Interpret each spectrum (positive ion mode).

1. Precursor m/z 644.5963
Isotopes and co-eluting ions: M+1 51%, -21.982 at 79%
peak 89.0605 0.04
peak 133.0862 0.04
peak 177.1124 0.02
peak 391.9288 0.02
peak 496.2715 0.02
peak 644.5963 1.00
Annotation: Lipid Cer 40:1;O2 (C40H79NO3, [M+Na]+); chains and positions are not fixed. Another ion of the same compound would help confirm this. RT = 12.3 min Energy setting: 25.

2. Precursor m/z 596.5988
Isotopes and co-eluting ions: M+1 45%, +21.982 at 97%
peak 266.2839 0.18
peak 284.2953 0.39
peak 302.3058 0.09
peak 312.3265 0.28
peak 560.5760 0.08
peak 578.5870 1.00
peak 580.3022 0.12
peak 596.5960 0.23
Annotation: C38H77NO3, seen as [M+H]+: Cer 38:0;O2. RT = 12.3 min Energy setting: 25.
Peak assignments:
- 284.2953 C18H38NO+
- 596.5960 precursor

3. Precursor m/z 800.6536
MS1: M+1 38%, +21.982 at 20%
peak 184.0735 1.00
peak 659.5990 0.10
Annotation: [M+H]+ of PC O-38:2, C46H90NO7P (rule-based lipid annotation). RT = 12.4 min Energy setting: 25.
Peak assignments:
- 184.0735 C5H15NO4P+
- 659.5990 C43H79O4+

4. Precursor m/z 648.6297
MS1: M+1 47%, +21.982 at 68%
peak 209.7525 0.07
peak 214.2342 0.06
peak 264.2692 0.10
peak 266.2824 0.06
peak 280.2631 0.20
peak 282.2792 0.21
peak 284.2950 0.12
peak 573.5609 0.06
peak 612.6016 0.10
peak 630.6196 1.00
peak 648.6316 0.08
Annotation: Lipid Cer 42:2;O2 (C42H81NO3, [M+H]+); chains and positions are not fixed. RT = 12.4 min Energy setting: 25.
Peak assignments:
- 264.2692 C18H34N+
- 630.6196 C42H80NO2+ loss of H2O
- 648.6316 precursor

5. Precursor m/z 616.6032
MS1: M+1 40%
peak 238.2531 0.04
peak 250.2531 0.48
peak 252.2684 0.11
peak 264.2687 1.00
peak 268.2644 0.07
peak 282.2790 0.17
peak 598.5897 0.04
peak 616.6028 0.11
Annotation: [M+H-H2O]+ of Cer 41:2;O2, C41H79NO3 (rule-based lipid annotation). Only the total of carbons and double bonds is known. RT = 12.4 min Energy setting: 25.
Peak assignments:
- 268.2644 C17H34NO+
- 616.6028 precursor

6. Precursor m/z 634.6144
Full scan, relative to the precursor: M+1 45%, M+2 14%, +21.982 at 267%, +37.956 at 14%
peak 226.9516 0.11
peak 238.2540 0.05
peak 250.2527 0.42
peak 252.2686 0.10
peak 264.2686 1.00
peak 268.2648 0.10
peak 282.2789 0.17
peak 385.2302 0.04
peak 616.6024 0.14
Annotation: Lipid: Cer 41:2;O2 (C41H79NO3, [M+H]+). RT = 12.5 min Energy setting: 25.
Peak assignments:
- 238.2540 C16H32N+
- 268.2648 C17H34NO+

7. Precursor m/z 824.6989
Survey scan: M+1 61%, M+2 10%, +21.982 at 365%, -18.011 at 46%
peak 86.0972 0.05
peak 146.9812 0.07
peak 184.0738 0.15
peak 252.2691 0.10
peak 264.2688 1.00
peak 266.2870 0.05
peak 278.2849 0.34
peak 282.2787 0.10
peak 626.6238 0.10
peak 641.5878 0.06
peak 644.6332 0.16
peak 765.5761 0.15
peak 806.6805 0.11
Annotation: Fragments are those of a hexosylceramide. Mass fits HexCer 43:2;O2, C49H93NO8, as [M+H]+. RT = 12.5 min Energy setting: 25.
Peak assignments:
- 252.2691 C17H34N+
- 278.2849 C19H36N+

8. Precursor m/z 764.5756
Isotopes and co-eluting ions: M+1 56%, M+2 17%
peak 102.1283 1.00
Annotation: No annotation. RT = 12.5 min Energy setting: 25.

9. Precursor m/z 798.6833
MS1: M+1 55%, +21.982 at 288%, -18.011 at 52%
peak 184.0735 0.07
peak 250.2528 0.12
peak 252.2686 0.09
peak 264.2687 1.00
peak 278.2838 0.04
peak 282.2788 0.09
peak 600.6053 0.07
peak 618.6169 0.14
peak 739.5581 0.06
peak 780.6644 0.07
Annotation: Fragments are those of a hexosylceramide. Mass fits HexCer 18:1;O2/23:0, C47H91NO8, as [M+H]+. RT = 12.5 min Energy setting: 25.

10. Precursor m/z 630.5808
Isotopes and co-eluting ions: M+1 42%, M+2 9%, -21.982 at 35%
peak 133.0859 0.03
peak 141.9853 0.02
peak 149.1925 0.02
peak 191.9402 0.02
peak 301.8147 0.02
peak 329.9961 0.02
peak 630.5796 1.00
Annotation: Unassigned. RT = 12.5 min Energy setting: 25.

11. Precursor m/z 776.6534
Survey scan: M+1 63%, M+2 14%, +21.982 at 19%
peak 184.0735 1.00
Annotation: Level 3: PC O-36:0 | C44H90NO7P | [M+H]+. RT = 12.5 min Energy setting: 25.
Peak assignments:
- 184.0735 C5H15NO4P+

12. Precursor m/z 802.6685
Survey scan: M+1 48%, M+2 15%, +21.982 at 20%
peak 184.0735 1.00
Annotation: Lipid PC O-38:1 (C46H92NO7P, [M+H]+); chains and positions are not fixed. RT = 12.6 min Energy setting: 25.
Peak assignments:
- 184.0735 C5H15NO4P+

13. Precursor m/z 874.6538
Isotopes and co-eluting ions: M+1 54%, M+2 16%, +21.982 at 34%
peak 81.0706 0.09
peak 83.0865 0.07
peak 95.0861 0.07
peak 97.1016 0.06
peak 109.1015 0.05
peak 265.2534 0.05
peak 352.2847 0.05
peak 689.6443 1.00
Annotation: [M+H]+ of PS 42:1, C48H92NO10P (rule-based lipid annotation). RT = 12.7 min Energy setting: 25.
Peak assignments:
- 81.0706 C6H9+
- 83.0865 C6H11+
- 95.0861 C7H11+
- 97.1016 C7H13+
- 109.1015 C8H13+
- 265.2534 C18H33O+

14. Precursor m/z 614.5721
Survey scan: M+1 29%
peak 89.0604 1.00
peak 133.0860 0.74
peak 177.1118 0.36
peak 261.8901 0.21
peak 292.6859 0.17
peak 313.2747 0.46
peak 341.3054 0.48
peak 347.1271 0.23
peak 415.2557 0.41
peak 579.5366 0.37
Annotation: Level 3: DG 16:0_18:0 | C37H72O5 | [M+NH4]+. RT = 12.8 min Energy setting: 25.
Peak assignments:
- 313.2747 C19H37O3+
- 579.5366 C37H71O4+ loss of H2O + NH3

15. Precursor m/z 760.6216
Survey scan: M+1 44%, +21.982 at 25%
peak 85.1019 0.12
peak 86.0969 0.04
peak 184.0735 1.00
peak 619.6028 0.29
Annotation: Ion formula C43H87NO7P+; adduct and structure open. Likely class: Glycerophospholipids. RT = 12.8 min Energy setting: 25.
Peak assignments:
- 85.1019 C6H13+
- 86.0969 C5H12N+
- 184.0735 C5H15NO4P+

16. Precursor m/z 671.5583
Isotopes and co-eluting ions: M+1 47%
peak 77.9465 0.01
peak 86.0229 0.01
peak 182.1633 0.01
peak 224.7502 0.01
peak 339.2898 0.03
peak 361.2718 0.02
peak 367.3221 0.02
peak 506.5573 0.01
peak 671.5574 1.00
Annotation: Unassigned. RT = 12.8 min Energy setting: 25.

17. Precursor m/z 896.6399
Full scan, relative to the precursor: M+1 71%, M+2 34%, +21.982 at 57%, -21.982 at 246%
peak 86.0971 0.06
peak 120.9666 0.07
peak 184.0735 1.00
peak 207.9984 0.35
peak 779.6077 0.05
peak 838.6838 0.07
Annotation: Ion formula C48H92NNaO10P+; adduct and structure open. RT = 12.9 min Energy setting: 25.
Peak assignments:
- 86.0971 C5H12N+
- 207.9984 C3H8NNaO6P+

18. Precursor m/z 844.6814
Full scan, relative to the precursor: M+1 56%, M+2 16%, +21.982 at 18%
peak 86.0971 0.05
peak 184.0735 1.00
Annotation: C48H95NO8P+; most likely C48H94NO8P as [M+H]+. No structure assigned. RT = 12.9 min Energy setting: 25.
Peak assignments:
- 86.0971 C5H12N+
- 184.0735 C5H15NO4P+

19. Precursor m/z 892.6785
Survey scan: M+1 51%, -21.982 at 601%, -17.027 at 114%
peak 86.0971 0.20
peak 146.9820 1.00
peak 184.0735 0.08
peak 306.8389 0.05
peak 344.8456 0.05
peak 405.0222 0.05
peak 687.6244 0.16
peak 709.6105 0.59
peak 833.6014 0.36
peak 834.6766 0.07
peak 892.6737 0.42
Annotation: C50H96NNaO8P+; most likely C50H96NO8P as [M+Na]+. No structure assigned. RT = 12.9 min Energy setting: 25.
Peak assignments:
- 86.0971 C5H12N+
- 146.9820 C2H5NaO4P+
- 892.6737 precursor

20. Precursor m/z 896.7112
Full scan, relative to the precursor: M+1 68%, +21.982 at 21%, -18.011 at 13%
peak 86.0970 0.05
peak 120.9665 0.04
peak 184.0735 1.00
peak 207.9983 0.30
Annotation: Level 3: PC 44:3 | C52H98NO8P | [M+H]+. RT = 12.9 min Energy setting: 25.
Peak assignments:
- 86.0970 C5H12N+
- 184.0735 C5H15NO4P+

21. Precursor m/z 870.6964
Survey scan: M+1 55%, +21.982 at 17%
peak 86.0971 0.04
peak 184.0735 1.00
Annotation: C50H97NO8P+; most likely C50H96NO8P as [M+H]+. No structure assigned. Likely class: Glycerophospholipids. RT = 12.9 min Energy setting: 25.
Peak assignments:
- 86.0971 C5H12N+
- 184.0735 C5H15NO4P+

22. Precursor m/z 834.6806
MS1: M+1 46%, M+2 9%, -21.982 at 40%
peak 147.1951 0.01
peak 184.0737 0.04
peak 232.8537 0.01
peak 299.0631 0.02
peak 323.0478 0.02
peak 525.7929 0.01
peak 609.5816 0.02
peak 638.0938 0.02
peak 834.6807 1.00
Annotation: No annotation. RT = 12.9 min Energy setting: 25.

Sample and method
Organism or sample type: Homo sapiens
Acquired on: Thermo Q Exactive Orbitrap
Material: renal cancer cells
Medium: DMEM with 10% fetal bovine serum
Strain: RCC4
Method: positive ion mode
Extract: methanol-chloroform lipid extraction
Genotype: STBD1 knockdown (shSTBD1)
Study: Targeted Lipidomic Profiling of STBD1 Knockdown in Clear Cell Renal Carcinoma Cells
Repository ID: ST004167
